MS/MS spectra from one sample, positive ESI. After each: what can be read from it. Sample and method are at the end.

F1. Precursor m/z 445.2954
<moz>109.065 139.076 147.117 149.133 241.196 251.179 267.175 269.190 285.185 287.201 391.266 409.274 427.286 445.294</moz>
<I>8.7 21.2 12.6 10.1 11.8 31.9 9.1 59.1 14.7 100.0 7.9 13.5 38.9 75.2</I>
<annotation>"C7H9O+" "C8H11O2+" "C11H15+" "C11H17+" "C18H25+" "C19H23+ loss of C8H18O5" "C19H23O+ loss of C8H18O4" "C19H25O+ loss of C8H16O4" "C19H25O2+ loss of C8H16O3" "C19H27O2+ loss of C8H14O3" "" "C27H37O3+ loss of 2 H2O" "C27H39O4+ loss of H2O" "C27H41O5+ precursor"</annotation>
ID: Composition C27H41O5+; not identified further. Likely class: Steroids and steroid derivatives. Elutes at 299 s.

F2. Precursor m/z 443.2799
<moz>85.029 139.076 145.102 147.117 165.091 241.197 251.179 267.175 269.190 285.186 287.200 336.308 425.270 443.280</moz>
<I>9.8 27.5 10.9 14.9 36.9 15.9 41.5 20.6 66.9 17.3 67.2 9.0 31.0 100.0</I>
<annotation>"C4H5O2+" "C8H11O2+" "C11H13+" "C11H15+" "C10H13O2+" "" "C19H23+ loss of C8H16O5" "C19H23O+ loss of C8H16O4" "C19H25O+ loss of C8H14O4" "C19H25O2+ loss of C8H14O3" "C19H27O2+ loss of C8H12O3" "" "C27H37O4+ loss of H2O" "C27H39O5+ precursor"</annotation>
ID: Composition C27H39O5+; not identified further. Elutes at 299 s.

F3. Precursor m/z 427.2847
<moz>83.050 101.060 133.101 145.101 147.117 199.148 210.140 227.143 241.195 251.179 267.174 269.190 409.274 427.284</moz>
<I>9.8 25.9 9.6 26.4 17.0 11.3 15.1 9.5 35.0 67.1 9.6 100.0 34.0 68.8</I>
<annotation>"C5H7O+" "C5H9O2+" "C10H13+" "C11H13+" "C11H15+" "C15H19+" "C16H18+•" "C16H19O+" "C18H25+ loss of C9H14O4" "C19H23+ loss of C8H16O4" "C19H23O+ loss of C8H16O3" "C19H25O+ loss of C8H14O3" "C27H37O3+ loss of H2O" "C27H39O4+ precursor"</annotation>
ID: Composition C27H39O4+; not identified further. Possibly formed in the source. Elutes at 302 s.

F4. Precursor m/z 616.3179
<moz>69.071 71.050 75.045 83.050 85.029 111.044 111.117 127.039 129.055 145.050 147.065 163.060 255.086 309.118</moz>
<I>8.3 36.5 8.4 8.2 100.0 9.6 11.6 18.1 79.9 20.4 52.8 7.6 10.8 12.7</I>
<annotation>"C5H9+" "C4H7O+" "C3H7O2+" "C5H7O+" "C4H5O2+" "C6H7O2+" "C8H15+" "C6H7O3+" "C6H9O3+" "C6H9O4+" "C6H11O4+" "C6H11O5+" "C12H15O6+" "C12H21O9+"</annotation>
ID: Likely formula C26H46O15 ([M+NH4]+, ion C26H50NO15+). Elutes at 304 s.

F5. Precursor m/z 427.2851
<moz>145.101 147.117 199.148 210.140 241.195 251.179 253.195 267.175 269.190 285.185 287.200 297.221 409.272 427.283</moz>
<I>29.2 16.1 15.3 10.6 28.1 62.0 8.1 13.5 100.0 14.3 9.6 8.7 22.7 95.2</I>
<annotation>"C11H13+" "C11H15+" "C15H19+" "C16H18+•" "C18H25+ loss of C9H14O4" "C19H23+ loss of C8H16O4" "C19H25+ loss of C8H14O4" "C19H23O+ loss of C8H16O3" "C19H25O+ loss of C8H14O3" "C19H25O2+ loss of C8H14O2" "C19H27O2+ loss of C8H12O2" "C21H29O+ loss of C6H10O3" "C27H37O3+ loss of H2O" "C27H39O4+ precursor"</annotation>
ID: Composition C27H39O4+; not identified further. Possibly formed in the source. Elutes at 301 s.

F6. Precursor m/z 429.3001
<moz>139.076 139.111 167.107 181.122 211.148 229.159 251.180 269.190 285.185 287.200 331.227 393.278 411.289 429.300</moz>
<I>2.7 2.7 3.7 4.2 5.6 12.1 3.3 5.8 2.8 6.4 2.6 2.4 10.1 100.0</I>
<annotation>"C8H11O2+" "C9H15O+" "C10H15O2+" "C11H17O2+" "C16H19+" "C16H21O+" "C19H23+ loss of C8H18O4" "C19H25O+ loss of C8H16O3" "C19H25O2+ loss of C8H16O2" "C19H27O2+ loss of C8H14O2" "C21H31O3+ loss of C6H10O" "C27H37O2+ loss of 2 H2O" "C27H39O3+ loss of H2O" "C27H41O4+ precursor"</annotation>
ID: Composition C27H41O4+; not identified further. Elutes at 296 s.

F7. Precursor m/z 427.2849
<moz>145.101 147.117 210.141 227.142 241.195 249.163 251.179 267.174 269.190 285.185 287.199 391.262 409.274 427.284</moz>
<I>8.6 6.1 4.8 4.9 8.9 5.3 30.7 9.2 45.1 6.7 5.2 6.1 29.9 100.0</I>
<annotation>"C11H13+" "C11H15+" "C16H18+•" "" "C18H25+ loss of C9H14O4" "C19H21+ loss of C8H18O4" "C19H23+ loss of C8H16O4" "C19H23O+ loss of C8H16O3" "C19H25O+ loss of C8H14O3" "C19H25O2+ loss of C8H14O2" "" "C27H35O2+ loss of 2 H2O" "C27H37O3+ loss of H2O" "C27H39O4+ precursor"</annotation>
ID: Composition C27H39O4+; not identified further. Possibly formed in the source. Elutes at 305 s.

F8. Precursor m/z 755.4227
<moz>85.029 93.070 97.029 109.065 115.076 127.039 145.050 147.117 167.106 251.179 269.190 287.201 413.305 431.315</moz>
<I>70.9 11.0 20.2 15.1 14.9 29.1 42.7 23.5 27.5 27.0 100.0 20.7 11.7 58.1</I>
<annotation>"C4H5O2+" "C7H9+" "C5H5O2+" "C7H9O+" "C6H11O2+" "C6H7O3+" "C6H9O4+" "C11H15+" "C10H15O2+" "C19H23+" "C19H25O+" "C19H27O2+" "C27H41O3+" "C27H43O4+"</annotation>
ID: Likely formula C39H62O14 ([M+H]+, ion C39H63O14+). Likely class: Steroids and steroid derivatives. Elutes at 302 s.
Candidates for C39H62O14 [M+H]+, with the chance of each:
Pamaqueside, CC1CCC2(OC1)OC1CC3C4CCC5CC(OC6OC(CO)C(OC7OC(CO)C(O)C(O)C7O)C(O)C6O)CCC5(C)C4C(=O)CC3(C)C1C2C 0.42
something else 0.58

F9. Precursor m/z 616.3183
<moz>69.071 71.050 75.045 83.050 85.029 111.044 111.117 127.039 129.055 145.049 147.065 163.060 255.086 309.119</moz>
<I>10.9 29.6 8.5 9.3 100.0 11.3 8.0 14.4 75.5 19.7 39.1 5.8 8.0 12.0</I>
<annotation>"C5H9+" "C4H7O+" "C3H7O2+" "C5H7O+" "C4H5O2+" "C6H7O2+" "C8H15+" "C6H7O3+" "C6H9O3+" "C6H9O4+" "C6H11O4+" "C6H11O5+" "C12H15O6+" "C12H21O9+"</annotation>
ID: Likely formula C26H46O15 ([M+NH4]+, ion C26H50NO15+). Elutes at 306 s.

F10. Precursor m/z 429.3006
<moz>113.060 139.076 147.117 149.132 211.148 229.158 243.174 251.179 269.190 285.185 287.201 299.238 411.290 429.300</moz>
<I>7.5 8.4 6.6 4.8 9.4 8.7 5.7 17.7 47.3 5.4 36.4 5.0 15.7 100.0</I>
<annotation>"C6H9O2+" "C8H11O2+" "C11H15+" "C11H17+" "C16H19+" "C16H21O+" "C17H23O+ loss of C10H18O3" "C19H23+ loss of C8H18O4" "C19H25O+ loss of C8H16O3" "C19H25O2+ loss of C8H16O2" "C19H27O2+ loss of C8H14O2" "C21H31O+ loss of C6H10O3" "C27H39O3+ loss of H2O" "C27H41O4+ precursor"</annotation>
ID: Composition C27H41O4+; not identified further. Elutes at 300 s.

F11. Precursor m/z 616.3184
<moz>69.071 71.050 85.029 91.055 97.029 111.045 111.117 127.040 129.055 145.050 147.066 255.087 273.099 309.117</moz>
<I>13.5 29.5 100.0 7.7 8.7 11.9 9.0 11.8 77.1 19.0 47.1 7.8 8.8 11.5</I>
<annotation>"C5H9+" "C4H7O+" "C4H5O2+" "C7H7+" "C5H5O2+" "C6H7O2+" "C8H15+" "C6H7O3+" "C6H9O3+" "C6H9O4+" "C6H11O4+" "C12H15O6+" "" "C12H21O9+"</annotation>
ID: Likely formula C26H46O15 ([M+NH4]+, ion C26H50NO15+). Elutes at 300 s.

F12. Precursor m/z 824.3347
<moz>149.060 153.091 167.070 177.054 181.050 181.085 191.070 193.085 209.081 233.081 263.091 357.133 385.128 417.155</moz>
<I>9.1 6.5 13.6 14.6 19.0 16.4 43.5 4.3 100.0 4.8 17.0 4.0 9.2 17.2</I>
<annotation>"C9H9O2+" "C9H13O2+" "C9H11O3+" "C10H9O3+" "C9H9O4+" "C10H13O3+" "C11H11O3+" "C11H13O3+" "C11H13O4+" "C13H13O4+" "C14H15O5+" "C20H21O6+" "C21H21O7+" "C22H25O8+"</annotation>
ID: Likely formula C39H50O18 ([M+NH4]+, ion C39H54NO18+). Likely class: Lignan glycosides. Elutes at 300 s.
Candidates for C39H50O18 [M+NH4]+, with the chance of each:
COc1cc(C2OCC3C(c4cc(OC)c(OC(CO)C(O)c5cc(OC)c(OC6OC(CO)C(O)C(O)C6O)c(OC)c5)c(OC)c4)OCC23)cc(OC)c1O 0.09
COc1cc(C(O)C(CO)Oc2c(OC)cc(C3OCC4C(c5cc(OC)c(OC6OC(CO)C(O)C(O)C6O)c(OC)c5)OCC34)cc2OC)cc(OC)c1O 0.07
something else 0.84

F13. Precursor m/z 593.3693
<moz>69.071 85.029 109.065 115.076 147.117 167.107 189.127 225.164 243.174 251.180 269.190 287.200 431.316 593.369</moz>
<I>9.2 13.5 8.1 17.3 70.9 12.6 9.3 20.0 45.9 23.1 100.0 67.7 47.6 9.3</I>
<annotation>"C5H9+" "C4H5O2+" "C7H9O+" "C6H11O2+" "C11H15+" "C10H15O2+" "C13H17O+" "C17H21+" "C17H23O+" "C19H23+" "C19H25O+" "C19H27O2+" "C27H43O4+ loss of C6H10O5" "C33H53O9+ precursor"</annotation>
ID: Likely formula C33H52O9 ([M+H]+, ion C33H53O9+). Elutes at 302 s.

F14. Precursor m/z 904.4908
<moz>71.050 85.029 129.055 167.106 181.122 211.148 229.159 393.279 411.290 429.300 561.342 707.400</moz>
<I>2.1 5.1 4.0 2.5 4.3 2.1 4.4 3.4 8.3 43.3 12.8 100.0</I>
<annotation>"" "C4H5O2+" "C6H9O3+" "" "C11H17O2+" "" "C16H21O+" "" "C27H39O3+" "C27H41O4+" "C32H49O8+" "C38H59O12+ loss of C6H15NO6"</annotation>
ID: Likely formula C44H70O18 ([M+NH4]+, ion C44H74NO18+). Likely class: Steroids and steroid derivatives. Elutes at 296 s.

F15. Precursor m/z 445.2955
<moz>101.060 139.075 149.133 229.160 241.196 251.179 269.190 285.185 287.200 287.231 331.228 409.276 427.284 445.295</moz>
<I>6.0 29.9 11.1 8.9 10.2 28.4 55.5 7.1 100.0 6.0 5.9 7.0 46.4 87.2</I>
<annotation>"C5H9O2+" "C8H11O2+" "C11H17+" "C16H21O+" "C18H25+" "C19H23+ loss of C8H18O5" "C19H25O+ loss of C8H16O4" "C19H25O2+ loss of C8H16O3" "C19H27O2+ loss of C8H14O3" "" "C21H31O3+ loss of C6H10O2" "" "C27H39O4+ loss of H2O" "C27H41O5+ precursor"</annotation>
ID: Composition C27H41O5+; not identified further. Likely class: Steroids and steroid derivatives. Elutes at 306 s.

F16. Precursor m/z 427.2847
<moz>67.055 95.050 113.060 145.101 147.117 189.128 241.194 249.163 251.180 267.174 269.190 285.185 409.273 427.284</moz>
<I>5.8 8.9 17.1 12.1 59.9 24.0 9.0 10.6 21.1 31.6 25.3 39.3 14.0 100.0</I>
<annotation>"C5H7+" "C6H7O+" "C6H9O2+" "C11H13+" "C11H15+" "C13H17O+" "C18H25+ loss of C9H14O4" "C19H21+ loss of C8H18O4" "C19H23+ loss of C8H16O4" "C19H23O+ loss of C8H16O3" "C19H25O+ loss of C8H14O3" "C19H25O2+ loss of C8H14O2" "C27H37O3+ loss of H2O" "C27H39O4+ precursor"</annotation>
ID: Composition C27H39O4+; not identified further. Possibly formed in the source. Elutes at 296 s.

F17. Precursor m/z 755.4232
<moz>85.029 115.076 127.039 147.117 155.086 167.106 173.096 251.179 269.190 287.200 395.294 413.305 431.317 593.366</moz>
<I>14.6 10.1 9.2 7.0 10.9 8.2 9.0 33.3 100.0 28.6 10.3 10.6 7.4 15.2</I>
<annotation>"C4H5O2+" "C6H11O2+" "C6H7O3+" "C11H15+" "C12H11+" "C10H15O2+" "C12H13O+" "C19H23+" "C19H25O+" "C19H27O2+" "C27H39O2+" "C27H41O3+" "C27H43O4+" "C33H53O9+ loss of C6H10O5"</annotation>
ID: Composition C39H63O14+; not identified further. Likely class: Steroids and steroid derivatives. Elutes at 298 s.

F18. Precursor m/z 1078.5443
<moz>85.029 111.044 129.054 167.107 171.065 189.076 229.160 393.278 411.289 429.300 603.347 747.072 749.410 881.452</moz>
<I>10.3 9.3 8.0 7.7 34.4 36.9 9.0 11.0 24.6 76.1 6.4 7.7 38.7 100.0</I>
<annotation>"C4H5O2+" "C6H7O2+" "C6H9O3+" "C10H15O2+" "C8H11O4+" "C8H13O5+" "C16H21O+" "C27H37O2+" "C27H39O3+" "C27H41O4+" "" "" "C40H61O13+" "C45H69O17+ loss of C6H15NO6"</annotation>
ID: Likely formula C51H80O23 ([M+NH4]+, ion C51H84NO23+). Likely class: Steroids and steroid derivatives. Elutes at 305 s.

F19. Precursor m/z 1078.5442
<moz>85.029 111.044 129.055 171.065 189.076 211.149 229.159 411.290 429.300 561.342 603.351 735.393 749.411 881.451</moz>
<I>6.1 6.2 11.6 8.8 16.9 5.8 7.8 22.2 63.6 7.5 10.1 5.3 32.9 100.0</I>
<annotation>"C4H5O2+" "C6H7O2+" "C6H9O3+" "C8H11O4+" "C8H13O5+" "C16H19+" "C16H21O+" "C27H39O3+" "C27H41O4+" "" "C34H51O9+" "C39H59O13+" "C40H61O13+" "C45H69O17+ loss of C6H15NO6"</annotation>
ID: Likely formula C51H80O23 ([M+NH4]+, ion C51H84NO23+). Likely class: Steroids and steroid derivatives. Elutes at 304 s.

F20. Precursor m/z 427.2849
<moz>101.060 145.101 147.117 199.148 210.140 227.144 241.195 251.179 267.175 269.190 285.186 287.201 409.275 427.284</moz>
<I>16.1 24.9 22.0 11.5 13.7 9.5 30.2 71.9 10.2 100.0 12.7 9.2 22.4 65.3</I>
<annotation>"C5H9O2+" "C11H13+" "C11H15+" "C15H19+" "C16H18+•" "C16H19O+" "C18H25+ loss of C9H14O4" "C19H23+ loss of C8H16O4" "C19H23O+ loss of C8H16O3" "C19H25O+ loss of C8H14O3" "C19H25O2+ loss of C8H14O2" "C19H27O2+ loss of C8H12O2" "C27H37O3+ loss of H2O" "C27H39O4+ precursor"</annotation>
ID: Composition C27H39O4+; not identified further. Possibly formed in the source. Elutes at 298 s.

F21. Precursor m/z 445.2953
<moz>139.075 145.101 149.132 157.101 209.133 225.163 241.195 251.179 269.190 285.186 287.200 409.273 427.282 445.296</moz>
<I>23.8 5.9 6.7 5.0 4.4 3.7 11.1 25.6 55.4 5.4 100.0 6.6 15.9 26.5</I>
<annotation>"C8H11O2+" "C11H13+" "C11H17+" "C12H13+" "C16H17+" "" "C18H25+" "C19H23+ loss of C8H18O5" "C19H25O+ loss of C8H16O4" "C19H25O2+ loss of C8H16O3" "C19H27O2+ loss of C8H14O3" "C27H37O3+ loss of 2 H2O" "" "C27H41O5+ precursor"</annotation>
ID: Composition C27H41O5+; not identified further. Likely class: Steroids and steroid derivatives. Elutes at 301 s.

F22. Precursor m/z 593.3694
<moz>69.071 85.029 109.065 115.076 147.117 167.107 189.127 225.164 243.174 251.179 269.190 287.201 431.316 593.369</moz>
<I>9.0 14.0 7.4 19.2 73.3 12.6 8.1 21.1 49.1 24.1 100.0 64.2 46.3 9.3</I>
<annotation>"C5H9+" "C4H5O2+" "C7H9O+" "C6H11O2+" "C11H15+" "C10H15O2+" "C13H17O+" "C17H21+" "C17H23O+" "C19H23+" "C19H25O+" "C19H27O2+" "C27H43O4+ loss of C6H10O5" "C33H53O9+ precursor"</annotation>
ID: Likely formula C33H52O9 ([M+H]+, ion C33H53O9+). Elutes at 301 s.

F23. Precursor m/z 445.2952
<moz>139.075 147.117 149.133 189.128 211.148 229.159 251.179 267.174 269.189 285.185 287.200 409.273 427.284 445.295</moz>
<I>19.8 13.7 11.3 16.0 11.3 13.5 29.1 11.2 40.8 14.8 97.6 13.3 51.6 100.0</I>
<annotation>"C8H11O2+" "C11H15+" "C11H17+" "C13H17O+" "C16H19+" "C16H21O+" "C19H23+ loss of C8H18O5" "C19H23O+ loss of C8H18O4" "C19H25O+ loss of C8H16O4" "C19H25O2+ loss of C8H16O3" "C19H27O2+ loss of C8H14O3" "C27H37O3+ loss of 2 H2O" "C27H39O4+ loss of H2O" "C27H41O5+ precursor"</annotation>
ID: Composition C27H41O5+; not identified further. Likely class: Steroids and steroid derivatives. Elutes at 304 s.

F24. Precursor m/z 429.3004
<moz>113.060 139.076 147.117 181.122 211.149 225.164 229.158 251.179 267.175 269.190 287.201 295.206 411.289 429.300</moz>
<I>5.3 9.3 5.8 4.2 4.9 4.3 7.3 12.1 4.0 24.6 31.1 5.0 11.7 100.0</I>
<annotation>"C6H9O2+" "C8H11O2+" "C11H15+" "C11H17O2+" "C16H19+" "C17H21+" "C16H21O+" "C19H23+ loss of C8H18O4" "C19H23O+ loss of C8H18O3" "C19H25O+ loss of C8H16O3" "C19H27O2+ loss of C8H14O2" "C21H27O+ loss of C6H14O3" "C27H39O3+ loss of H2O" "C27H41O4+ precursor"</annotation>
ID: Composition C27H41O4+; not identified further. Elutes at 306 s.

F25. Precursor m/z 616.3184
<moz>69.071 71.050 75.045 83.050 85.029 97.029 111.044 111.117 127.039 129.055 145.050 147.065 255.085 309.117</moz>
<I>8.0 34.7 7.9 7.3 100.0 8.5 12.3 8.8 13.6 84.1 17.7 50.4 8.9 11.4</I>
<annotation>"C5H9+" "C4H7O+" "C3H7O2+" "C5H7O+" "C4H5O2+" "C5H5O2+" "C6H7O2+" "C8H15+" "C6H7O3+" "C6H9O3+" "C6H9O4+" "C6H11O4+" "C12H15O6+" "C12H21O9+"</annotation>
ID: Likely formula C26H46O15 ([M+NH4]+, ion C26H50NO15+). Elutes at 299 s.

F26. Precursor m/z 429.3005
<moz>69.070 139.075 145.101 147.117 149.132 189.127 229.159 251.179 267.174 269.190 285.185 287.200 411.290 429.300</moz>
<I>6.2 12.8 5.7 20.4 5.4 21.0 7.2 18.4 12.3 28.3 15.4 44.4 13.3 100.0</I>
<annotation>"C5H9+" "C8H11O2+" "C11H13+" "C11H15+" "C11H17+" "C13H17O+" "C16H21O+" "C19H23+ loss of C8H18O4" "C19H23O+ loss of C8H18O3" "C19H25O+ loss of C8H16O3" "C19H25O2+ loss of C8H16O2" "C19H27O2+ loss of C8H14O2" "C27H39O3+ loss of H2O" "C27H41O4+ precursor"</annotation>
ID: Composition C27H41O4+; not identified further. Elutes at 304 s.

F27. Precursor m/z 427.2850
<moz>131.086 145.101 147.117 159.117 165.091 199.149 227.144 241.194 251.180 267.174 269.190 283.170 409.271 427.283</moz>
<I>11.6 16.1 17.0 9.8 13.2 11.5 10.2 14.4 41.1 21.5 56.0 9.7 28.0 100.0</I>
<annotation>"C10H11+" "C11H13+" "C11H15+" "C12H15+" "C10H13O2+" "C15H19+" "C16H19O+" "C18H25+ loss of C9H14O4" "C19H23+ loss of C8H16O4" "C19H23O+ loss of C8H16O3" "C19H25O+ loss of C8H14O3" "C19H23O2+ loss of C8H16O2" "" "C27H39O4+ precursor"</annotation>
ID: Composition C27H39O4+; not identified further. Possibly formed in the source. Elutes at 299 s.

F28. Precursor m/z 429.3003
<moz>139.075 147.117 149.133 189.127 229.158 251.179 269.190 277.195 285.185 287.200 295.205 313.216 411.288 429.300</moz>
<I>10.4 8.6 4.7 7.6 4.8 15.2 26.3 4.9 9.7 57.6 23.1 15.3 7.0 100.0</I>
<annotation>"C8H11O2+" "C11H15+" "C11H17+" "C13H17O+" "C16H21O+" "C19H23+ loss of C8H18O4" "C19H25O+ loss of C8H16O3" "" "C19H25O2+ loss of C8H16O2" "C19H27O2+ loss of C8H14O2" "C21H27O+ loss of C6H14O3" "C21H29O2+ loss of C6H12O2" "C27H39O3+ loss of H2O" "C27H41O4+ precursor"</annotation>
ID: Composition C27H41O4+; not identified further. Elutes at 303 s.

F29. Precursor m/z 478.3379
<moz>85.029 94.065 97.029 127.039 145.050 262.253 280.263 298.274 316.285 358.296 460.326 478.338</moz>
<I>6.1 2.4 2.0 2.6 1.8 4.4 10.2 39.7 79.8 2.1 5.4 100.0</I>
<annotation>"C4H5O2+" "" "" "" "" "C18H32N+" "C18H34NO+ loss of C6H14O7" "C18H36NO2+ loss of C6H12O6" "C18H38NO3+ loss of C6H10O5" "" "C24H46NO7+ loss of H2O" "C24H48NO8+ precursor"</annotation>
ID: Composition C24H48NO8+; not identified further. Likely class: Sphingolipids. Elutes at 297 s.

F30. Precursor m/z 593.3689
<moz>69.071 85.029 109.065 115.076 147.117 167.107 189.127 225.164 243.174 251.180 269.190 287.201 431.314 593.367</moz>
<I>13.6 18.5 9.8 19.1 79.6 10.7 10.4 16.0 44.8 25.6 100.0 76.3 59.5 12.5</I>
<annotation>"C5H9+" "C4H5O2+" "C7H9O+" "C6H11O2+" "C11H15+" "C10H15O2+" "C13H17O+" "C17H21+" "C17H23O+" "C19H23+" "C19H25O+" "C19H27O2+" "C27H43O4+ loss of C6H10O5" "C33H53O9+ precursor"</annotation>
ID: Likely formula C33H52O9 ([M+H]+, ion C33H53O9+). Elutes at 303 s.

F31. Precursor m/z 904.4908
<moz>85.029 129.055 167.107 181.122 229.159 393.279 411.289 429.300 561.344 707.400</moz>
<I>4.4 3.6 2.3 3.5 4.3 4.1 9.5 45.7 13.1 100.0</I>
<annotation>"C4H5O2+" "" "" "" "C16H21O+" "C27H37O2+" "C27H39O3+" "C27H41O4+" "C32H49O8+" "C38H59O12+ loss of C6H15NO6"</annotation>
ID: Likely formula C44H70O18 ([M+NH4]+, ion C44H74NO18+). Likely class: Steroids and steroid derivatives. Elutes at 297 s.

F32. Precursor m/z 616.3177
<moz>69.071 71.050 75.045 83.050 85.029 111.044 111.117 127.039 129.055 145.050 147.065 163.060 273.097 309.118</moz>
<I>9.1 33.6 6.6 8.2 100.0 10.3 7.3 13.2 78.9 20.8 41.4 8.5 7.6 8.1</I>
<annotation>"C5H9+" "C4H7O+" "C3H7O2+" "C5H7O+" "C4H5O2+" "C6H7O2+" "C8H15+" "C6H7O3+" "C6H9O3+" "C6H9O4+" "C6H11O4+" "C6H11O5+" "C12H17O7+" "C12H21O9+"</annotation>
ID: Likely formula C26H46O15 ([M+NH4]+, ion C26H50NO15+). Elutes at 303 s.

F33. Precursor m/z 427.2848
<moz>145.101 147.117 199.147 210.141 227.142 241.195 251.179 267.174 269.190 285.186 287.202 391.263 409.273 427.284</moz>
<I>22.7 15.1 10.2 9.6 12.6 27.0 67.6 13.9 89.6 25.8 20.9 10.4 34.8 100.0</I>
<annotation>"C11H13+" "C11H15+" "C15H19+" "C16H18+•" "C16H19O+" "C18H25+ loss of C9H14O4" "C19H23+ loss of C8H16O4" "C19H23O+ loss of C8H16O3" "C19H25O+ loss of C8H14O3" "C19H25O2+ loss of C8H14O2" "C19H27O2+ loss of C8H12O2" "C27H35O2+ loss of 2 H2O" "C27H37O3+ loss of H2O" "C27H39O4+ precursor"</annotation>
ID: Composition C27H39O4+; not identified further. Possibly formed in the source. Elutes at 307 s.

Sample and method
Organism: Albuca bracteata
Instrument: Orbitrap Fusion
Study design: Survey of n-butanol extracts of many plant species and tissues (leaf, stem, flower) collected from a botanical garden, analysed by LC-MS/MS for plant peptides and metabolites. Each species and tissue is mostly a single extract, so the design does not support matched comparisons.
Setting: botanical garden, adult live plants
Material: leaf
Study: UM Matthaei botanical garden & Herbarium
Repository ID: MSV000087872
